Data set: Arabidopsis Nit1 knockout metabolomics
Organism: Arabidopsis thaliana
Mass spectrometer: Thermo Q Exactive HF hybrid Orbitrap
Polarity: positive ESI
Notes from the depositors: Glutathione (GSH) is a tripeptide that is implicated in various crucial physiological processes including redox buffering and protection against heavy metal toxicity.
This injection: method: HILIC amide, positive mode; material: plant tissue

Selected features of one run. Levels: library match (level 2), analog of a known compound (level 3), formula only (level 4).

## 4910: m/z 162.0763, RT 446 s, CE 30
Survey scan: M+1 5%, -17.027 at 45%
pk 56.0498 89 (C3H6N+)
pk 84.0445 999 (C4H6NO+ (loss of C2H6O3))
pk 102.0551 52 (C4H8NO2+ (loss of C2H4O2))
pk 116.0707 934 (C5H10NO2+ (loss of CH2O2))
pk 130.0500 511 (C5H8NO3+ (loss of CH4O))
pk 145.0497 153 (C6H9O4+ (loss of NH3))
pk 162.0762 196 (C6H12NO4+ (precursor))
Identity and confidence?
Level 2: Glutamic acid gamma methyl ester | C6H11NO4 | [M+H]+ | COC(=O)CCC(N)C(=O)O

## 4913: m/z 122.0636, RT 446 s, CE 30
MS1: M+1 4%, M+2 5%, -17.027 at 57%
pk 77.0060 36
pk 105.0371 999 (C4H9OS+ (loss of NH3))
pk 122.0635 44 (C4H12NOS+ (precursor))
Identity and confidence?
Composition C4H12NOS+; not identified further.

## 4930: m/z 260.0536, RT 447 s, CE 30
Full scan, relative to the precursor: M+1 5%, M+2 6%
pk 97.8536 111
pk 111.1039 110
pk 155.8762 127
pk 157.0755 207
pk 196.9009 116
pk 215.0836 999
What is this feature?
Not annotated.

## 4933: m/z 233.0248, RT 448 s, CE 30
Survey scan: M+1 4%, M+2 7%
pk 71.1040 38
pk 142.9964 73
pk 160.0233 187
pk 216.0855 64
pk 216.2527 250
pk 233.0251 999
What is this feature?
Unknown.

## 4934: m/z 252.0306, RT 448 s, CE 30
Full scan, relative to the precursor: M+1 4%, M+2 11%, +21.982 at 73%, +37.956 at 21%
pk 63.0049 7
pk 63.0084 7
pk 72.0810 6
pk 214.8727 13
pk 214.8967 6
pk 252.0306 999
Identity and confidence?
Unknown.

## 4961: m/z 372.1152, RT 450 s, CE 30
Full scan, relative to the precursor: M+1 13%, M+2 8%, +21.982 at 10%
pk 61.0110 194 (C2H5S+)
pk 67.0545 103 (C5H7+)
pk 69.0701 95 (C5H9+)
pk 82.0652 73 (C5H8N+)
pk 84.0810 78 (C5H10N+)
pk 85.0286 113 (C4H5O2+)
pk 94.0654 73 (C6H8N+)
pk 95.0492 37
pk 96.0809 332 (C6H10N+)
pk 97.0286 33
pk 97.0652 43 (C6H9O+)
pk 97.0888 999
pk 99.0266 38
pk 112.0758 38
pk 115.0578 53 (C6H11S+)
pk 128.0531 58 (C6H10NS+)
pk 142.0687 918 (C7H12NS+)
pk 143.0765 550
pk 144.0481 37
pk 146.0636 57 (C6H12NOS+)
pk 160.0793 47 (C7H14NOS+)
pk 210.0620 738 (C7H16NO2S2+)
Annotation?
C13H26NO7S2+; most likely C13H25NO7S2 as [M+H]+. No structure assigned.

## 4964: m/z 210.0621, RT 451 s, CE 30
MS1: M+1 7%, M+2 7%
pk 61.0110 187 (C2H5S+)
pk 67.0544 102 (C5H7+)
pk 69.0575 41
pk 69.0701 122 (C5H9+)
pk 82.0652 90 (C5H8N+)
pk 94.0652 70 (C6H8N+)
pk 96.0809 290 (C6H10N+)
pk 97.0654 33
pk 97.0887 999
pk 99.0265 32
pk 128.0530 49 (C6H10NS+ (loss of CH6O2S))
pk 142.0687 359 (C7H12NS+ (loss of H4O2S))
pk 143.0765 223
pk 146.0636 82 (C6H12NOS+ (loss of CH4OS))
pk 210.0609 34 (C7H16NO2S2+ (precursor))
Annotation?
Formula only (level 4): ion C7H16NO2S2+; adduct uncertain. Possibly an in-source product of 4961.

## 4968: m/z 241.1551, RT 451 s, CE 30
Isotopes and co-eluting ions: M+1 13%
pk 58.0655 13 (C3H8N+)
pk 84.0810 9 (C5H10N+)
pk 128.1071 9 (C7H14NO+)
pk 196.0644 5
pk 196.0965 11 (C10H14NO3+ (loss of C2H7N))
pk 215.0817 5
pk 241.1549 999 (C12H21N2O3+ (precursor))
Identity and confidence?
Composition C12H21N2O3+; not identified further. Class: Carboxylic acids and derivatives.
Ranked candidates: N,N-dimethyl-prolyl-proline, C[N+]1(C)CCCC1C(=O)N1CCCC1C(=O)O as [M]+ 0.30 | CN(C)CCC=CC(=O)N1CCCC1C(=O)O as [M+H]+ (in silico) 0.03 | something else 0.67

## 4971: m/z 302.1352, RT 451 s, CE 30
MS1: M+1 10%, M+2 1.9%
pk 81.0448 62 (C4H5N2+)
pk 122.0714 170 (C6H8N3+)
pk 140.0819 941 (C6H10N3O+)
pk 302.1349 999 (C12H20N3O6+ (precursor))
What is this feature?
C12H20N3O6+; most likely C12H19N3O6 as [M+H]+. No structure assigned.
Ranked candidates for C12H19N3O6 [M+H]+: Cc1ncc(COC2OC(CO)C(O)C(O)C2O)c(N)n1 (in silico) 0.16 | something else 0.84

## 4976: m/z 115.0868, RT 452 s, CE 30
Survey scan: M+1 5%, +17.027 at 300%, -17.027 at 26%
pk 55.0182 31
pk 55.0546 700 (C4H7+ (loss of CH4N2O))
pk 56.0135 57 (C2H2NO+ (loss of C3H9N))
pk 70.0653 79 (C4H8N+ (loss of CH3NO))
pk 72.0809 557 (C4H10N+ (loss of HNCO))
pk 73.0397 68 (C2H5N2O+ (loss of C3H6))
pk 98.0602 999 (C5H8NO+ (loss of NH3))
pk 115.0867 322 (C5H11N2O+ (precursor))
What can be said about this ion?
Composition C5H11N2O+; not identified further.

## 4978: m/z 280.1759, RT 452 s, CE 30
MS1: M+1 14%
pk 69.0337 38 (C4H5O+)
pk 85.0285 117 (C4H5O2+)
pk 87.0443 31
pk 97.0286 41 (C5H5O2+)
pk 100.1122 88 (C6H14N+)
pk 118.1228 882 (C6H16NO+)
pk 127.0391 51 (C6H7O3+)
pk 145.0497 32
pk 280.1758 999 (C12H26NO6+ (precursor))
Annotation?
Composition C12H26NO6+; not identified further.

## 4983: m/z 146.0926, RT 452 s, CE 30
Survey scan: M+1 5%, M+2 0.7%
pk 50.9106 21
pk 60.0559 116
pk 86.0602 357 (C4H8NO+ (loss of CH4N2O))
pk 87.0443 515 (C4H7O2+ (loss of CH5N3))
pk 104.0707 190 (C4H10NO2+ (loss of CH2N2))
pk 128.0819 106 (C5H10N3O+ (loss of H2O))
pk 146.0926 999 (C5H12N3O2+ (precursor))
What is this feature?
Neutral formula C5H11N3O2 ([M+H]+); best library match 4-guanidinobutanoic acid, SMILES N(CCCC(=O)O)=C(N)N.

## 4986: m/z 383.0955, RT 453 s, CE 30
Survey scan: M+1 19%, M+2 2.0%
pk 185.0424 134 (C6H10NaO5+)
pk 203.0527 8 (C6H12NaO6+)
pk 221.0424 108 (C9H10NaO5+)
pk 383.0953 999 (C15H20NaO10+ (precursor))
Identity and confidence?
C15H20NaO10+; most likely C15H20O10 as [M+Na]+. No structure assigned.

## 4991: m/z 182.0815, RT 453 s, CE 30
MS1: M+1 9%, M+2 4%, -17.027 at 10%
pk 118.0322 85
pk 119.0494 161 (C8H7O+ (loss of CH5NO2))
pk 123.0442 319 (C7H7O2+ (loss of C2H5NO))
pk 136.0759 999 (C8H10NO+ (loss of CH2O2))
pk 147.0442 169 (C9H7O2+ (loss of H2O + NH3))
pk 165.0549 559 (C9H9O3+ (loss of NH3))
pk 182.0809 83 (C9H12NO3+ (precursor))
Annotation?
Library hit: Tyrosine; C9H11NO3; [M+H]+; NC(Cc1ccc(O)cc1)C(=O)O.

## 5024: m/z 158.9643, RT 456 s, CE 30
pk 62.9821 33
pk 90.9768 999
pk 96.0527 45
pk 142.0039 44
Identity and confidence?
Not annotated.

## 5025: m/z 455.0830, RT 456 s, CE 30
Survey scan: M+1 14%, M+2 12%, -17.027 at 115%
pk 87.0264 135 (C4H7S+)
pk 89.0419 33 (C4H9S+)
pk 98.0598 31 (C5H8NO+)
pk 128.0530 112 (C6H10NS+)
pk 129.0368 34 (C6H9OS+)
pk 129.0607 33
pk 130.0324 87 (C5H8NOS+)
pk 132.0480 265 (C5H10NOS+)
pk 182.9647 85
pk 196.0464 999
pk 250.9520 41
pk 358.0991 70 (C12H24NO7S2+ (loss of H3NO3S))
Best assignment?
[M+NH4]+, C12H23NO10S3, CS(=O)CCCCC(=NOS(=O)(=O)O)SC1OC(CO)C(O)C(O)C1O, Glucoraphanin [level 2]

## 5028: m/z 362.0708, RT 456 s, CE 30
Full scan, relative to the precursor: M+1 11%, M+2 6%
pk 71.0493 11 (C4H7O+)
pk 120.0425 13 (C5H7NNaO+)
pk 136.0195 26 (C5H7NNaS+)
pk 144.0479 35 (C6H10NOS+)
pk 152.0139 15
pk 156.0458 36 (C5H11NNaOS+)
pk 158.0611 9
pk 166.0299 10
pk 167.0377 11 (C5H11O4S+)
pk 169.0476 10 (C6H10NaO4+)
pk 173.0069 112
pk 184.0407 30 (C6H11NNaO2S+)
pk 185.0427 29
pk 200.0178 191 (C6H11NNaOS2+)
pk 201.0192 14
pk 217.0149 15 (C6H10NaO5S+)
pk 219.0294 26 (C6H12NaO5S+)
pk 226.0455 16
pk 298.0724 181 (C11H17NNaO5S+ (loss of CH4OS))
pk 347.0481 9
pk 362.0706 999 (C12H21NNaO6S2+ (precursor))
Best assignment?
C12H21NNaO6S2+; most likely C12H21NO6S2 as [M+Na]+. No structure assigned.
Ranked candidates for C12H21NO6S2 [M+Na]+: C[S+]([O-])C=CCCC(=N)SC1OC(CO)C(O)C(O)C1O (in silico) 0.16 | CSC=CCCC(=NO)SC1OC(CO)C(O)C(O)C1O 0.07 | something else 0.77

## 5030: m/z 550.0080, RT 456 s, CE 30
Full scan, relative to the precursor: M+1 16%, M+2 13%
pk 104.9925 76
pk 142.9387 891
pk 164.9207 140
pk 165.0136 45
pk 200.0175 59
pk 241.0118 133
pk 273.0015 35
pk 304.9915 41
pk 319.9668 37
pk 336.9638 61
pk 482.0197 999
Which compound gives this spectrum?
Unassigned.

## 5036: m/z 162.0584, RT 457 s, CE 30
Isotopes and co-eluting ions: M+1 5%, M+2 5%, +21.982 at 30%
pk 55.0546 491 (C4H7+)
pk 70.0654 51 (C4H8N+ (loss of C2H4O2S))
pk 98.0602 999 (C5H8NO+ (loss of CH4OS))
pk 119.0528 128 (C5H11OS+ (loss of HNCO))
Annotation?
Composition C6H12NO2S+; not identified further.

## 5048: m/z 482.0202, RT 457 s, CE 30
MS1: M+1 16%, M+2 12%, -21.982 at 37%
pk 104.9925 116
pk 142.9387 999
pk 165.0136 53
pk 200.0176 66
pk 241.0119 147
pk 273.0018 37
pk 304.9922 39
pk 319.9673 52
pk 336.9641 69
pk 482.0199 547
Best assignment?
Unassigned.

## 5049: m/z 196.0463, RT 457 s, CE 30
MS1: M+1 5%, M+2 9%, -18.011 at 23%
pk 55.0546 87 (C4H7+)
pk 61.0110 80 (C2H5S+)
pk 71.9904 89 (C2H2NS+)
pk 85.0107 51 (C4H5S+)
pk 87.0265 285 (C4H7S+)
pk 89.0421 59 (C4H9S+)
pk 102.0374 41 (C4H8NS+ (loss of C2H6O2S))
pk 103.0578 44 (C5H11S+ (loss of CH3NO2S))
pk 114.0376 37
pk 128.0531 69 (C6H10NS+ (loss of H4O2S))
pk 129.0607 36
pk 130.0322 67 (C5H8NOS+ (loss of CH6OS))
pk 132.0479 999 (C5H10NOS+ (loss of CH4OS))
Which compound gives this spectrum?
Composition C6H14NO2S2+; not identified further.

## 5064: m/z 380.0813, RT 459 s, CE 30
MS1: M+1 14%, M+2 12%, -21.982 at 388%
pk 168.0455 183
pk 184.0405 142
pk 200.0177 87 (C6H11NNaOS2+)
pk 218.0283 997 (C6H13NNaO2S2+)
pk 316.0831 55 (C11H19NNaO6S+ (loss of CH4OS))
pk 380.0811 999 (C12H23NNaO7S2+ (precursor))
What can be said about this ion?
C12H23NNaO7S2+; most likely C12H23NO7S2 as [M+Na]+. No structure assigned.
Ranked candidates for C12H23NO7S2 [M+Na]+: CS(=O)CCCCC(=NO)SC1OC(CO)C(O)C(O)C1O 0.47 | something else 0.53

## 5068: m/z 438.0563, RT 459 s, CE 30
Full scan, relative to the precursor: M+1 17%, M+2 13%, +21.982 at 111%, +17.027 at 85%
pk 85.0108 31 (C4H5S+)
pk 87.0264 161 (C4H7S+)
pk 98.0601 33 (C5H8NO+)
pk 117.0371 33 (C5H9OS+)
pk 128.0529 130 (C6H10NS+)
pk 129.0371 39 (C6H9OS+)
pk 129.0608 52
pk 130.0323 92 (C5H8NOS+)
pk 132.0479 362 (C5H10NOS+)
pk 196.0463 999
Identity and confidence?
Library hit: Glucoraphanin; C12H23NO10S3; [M+H]+; CS(=O)CCCCC(=NOS(=O)(=O)O)SC1OC(CO)C(O)C(O)C1O.

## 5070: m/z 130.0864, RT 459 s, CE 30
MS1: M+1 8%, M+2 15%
pk 70.0653 71 (C4H8N+ (loss of C2H4O2))
pk 84.0445 295 (C4H6NO+ (loss of C2H6O))
pk 84.0809 999 (C5H10N+ (loss of CH2O2))
pk 102.0375 32
pk 130.0864 400 (C6H12NO2+ (precursor))
Annotation?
C6H12NO2+; most likely C6H11NO2 as [M+H]+. No structure assigned.
Ranked candidates for C6H11NO2 [M+H]+: Pipecolic acid, O=C(O)C1CCCCN1 0.35 | something else 0.65

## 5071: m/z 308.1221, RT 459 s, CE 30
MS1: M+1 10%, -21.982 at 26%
pk 112.0755 13 (C6H10NO+)
pk 123.0529 49 (C4H8N2NaO+)
pk 146.0812 24 (C6H12NO3+)
pk 151.0483 25 (C5H8N2NaO2+)
pk 152.0323 28 (C5H7NNaO3+)
pk 162.0527 99 (C7H9NNaO2+)
pk 169.0586 57 (C5H10N2NaO3+)
pk 176.1108 10
pk 180.0633 254 (C7H11NNaO3+)
pk 203.1152 9
pk 246.1220 16 (C11H17N3NaO2+ (loss of CH2O3))
pk 247.1052 46 (C11H16N2NaO3+ (loss of CH3NO2))
pk 263.1004 234 (C11H16N2NaO4+ (loss of CH3NO))
pk 291.0952 224 (C12H16N2NaO5+ (loss of NH3))
pk 308.1219 999 (C12H19N3NaO5+ (precursor))
What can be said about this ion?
C12H19N3NaO5+; most likely C12H19N3O5 as [M+Na]+. No structure assigned.
Ranked candidates for C12H19N3O5 [M+Na]+: CC(=O)N1CCCC1C(=O)NC(CCC(N)=O)C(=O)O (in silico) 0.20 | something else 0.80
